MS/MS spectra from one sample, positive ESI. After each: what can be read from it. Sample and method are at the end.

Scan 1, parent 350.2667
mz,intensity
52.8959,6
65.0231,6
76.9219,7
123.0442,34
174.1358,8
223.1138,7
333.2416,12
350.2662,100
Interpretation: Unknown. Retention 379 s.

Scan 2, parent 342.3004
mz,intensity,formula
55.0547,5,C4H7+
57.0705,4,C4H9+
60.0448,100,C2H6NO+
67.0545,5,C5H7+
69.0703,7,C5H9+
81.0700,21,C6H9+
86.0602,5,C4H8NO+
93.0703,6,C7H9+
95.0856,12,C7H11+
102.0546,6,C4H8NO2+
107.0855,6,C8H11+
109.1013,37,C8H13+
119.0860,8,C9H11+
121.1013,27,C9H13+
149.1323,6,C11H17+ (loss of C9H23NO3)
159.1178,10,
161.1329,41,C12H17+ (loss of C8H23NO3)
171.1154,7,
175.1489,6,C13H19+ (loss of C7H21NO3)
185.1338,7,
203.1409,6,
205.0553,5,
219.1355,5,
252.2679,5,C17H34N+ (loss of C3H6O3)
264.2682,50,C18H34N+ (loss of C2H6O3)
265.2523,13,C18H33O+ (loss of C2H7NO2)
282.2792,56,C18H36NO+ (loss of C2H4O2)
300.2908,7,C18H38NO2+ (loss of C2H2O)
324.2899,20,C20H38NO2+ (loss of H2O)
342.3007,77,C20H40NO3+ precursor
Interpretation: Composition C20H40NO3+; not identified further. (p = 1.00). Retention 383 s.

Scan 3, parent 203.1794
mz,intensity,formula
55.0548,3,C4H7+ (loss of C11H16)
55.9666,2,
69.0701,4,C5H9+ (loss of C10H14)
81.0701,21,C6H9+ (loss of C9H14)
83.0853,4,C6H11+ (loss of C9H12)
91.0543,4,C7H7+ (loss of C8H16)
93.0698,7,C7H9+ (loss of C8H14)
95.0855,35,C7H11+ (loss of C8H12)
97.1018,3,C7H13+ (loss of C8H10)
105.0699,15,C8H9+ (loss of C7H14)
107.0854,25,C8H11+ (loss of C7H12)
109.1012,27,C8H13+ (loss of C7H10)
111.9683,4,
116.9688,3,
119.0855,30,C9H11+ (loss of C6H12)
121.1013,16,C9H13+ (loss of C6H10)
123.1168,5,C9H15+ (loss of C6H8)
133.1013,29,C10H13+ (loss of C5H10)
147.1171,37,C11H15+ (loss of C4H8)
159.1167,15,C12H15+ (loss of C3H8)
161.1328,33,C12H17+ (loss of C3H6)
175.1482,11,C13H19+ (loss of C2H4)
185.1323,5,
203.1794,100,C15H23+ precursor
Interpretation: Composition C15H23+; not identified further. (p = 1.00). Retention 379 s.

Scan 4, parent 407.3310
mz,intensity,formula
55.0550,5,C4H7+
81.0701,18,C6H9+
95.0855,46,C7H11+
105.0695,7,C8H9+
107.0855,31,C8H11+
109.1015,29,C8H13+
119.0855,30,C9H11+
121.1015,34,C9H13+
133.1013,15,C10H13+
135.1165,9,C10H15+
145.1016,41,C11H13+
147.1168,13,C11H15+
149.1330,16,C11H17+
157.1022,11,
159.1171,30,C12H15+
161.1322,10,C12H17+
171.1178,9,
173.1323,30,C13H17+
177.1639,9,C13H21+
199.1485,32,C15H19+
201.1638,28,C15H21+
213.1641,9,C16H21+ (loss of C13H22O)
215.1795,12,C16H23+ (loss of C13H20O)
216.9458,8,
219.1747,9,C15H23O+ (loss of C14H20)
237.2050,7,
314.1168,9,
389.3211,7,C29H41+ (loss of H2O)
407.3314,100,C29H43O+ precursor
Interpretation: Composition C29H43O+; not identified further. (p = 0.99). Retention 379 s.

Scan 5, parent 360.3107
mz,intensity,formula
56.0500,6,C3H6N+
57.0317,2,
60.0448,91,C2H6NO+
69.0702,3,C5H9+
79.0544,3,C6H7+
81.0700,6,C6H9+
83.0858,3,C6H11+
86.0603,4,C4H8NO+
93.0699,5,C7H9+
95.0857,6,C7H11+
102.0551,19,C4H8NO2+
107.0856,3,C8H11+
109.1009,3,C8H13+
112.0757,3,
121.1014,3,C9H13+
191.8488,3,
252.2703,5,
264.2687,70,C18H34N+ (loss of C2H8O4)
265.2508,22,
282.2787,100,C18H36NO+ (loss of C2H6O3)
283.2825,13,
300.2889,14,C18H38NO2+ (loss of C2H4O2)
306.2810,4,
319.7161,3,
324.2873,20,
342.3004,72,C20H40NO3+ (loss of H2O)
343.3035,5,
Interpretation: Lipid Cer 20:0;O3 (C20H41NO4, [M+H]+), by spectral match. Belongs to ceramide. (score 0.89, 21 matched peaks). Retention 382 s.

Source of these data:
Organism: Rattus norvegicus
Acquired on: Q Exactive
Study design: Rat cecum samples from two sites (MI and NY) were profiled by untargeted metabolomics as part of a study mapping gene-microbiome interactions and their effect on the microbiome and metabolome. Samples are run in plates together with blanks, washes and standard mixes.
This injection: extract: 50% MeOH; method: C18 reverse phase, positive mode, Q Exactive; material: cecum; setting: site MI
Dataset: CMI - SEED - Cecum Metabolomics
Tags: rat, cecum, SEED, CMI
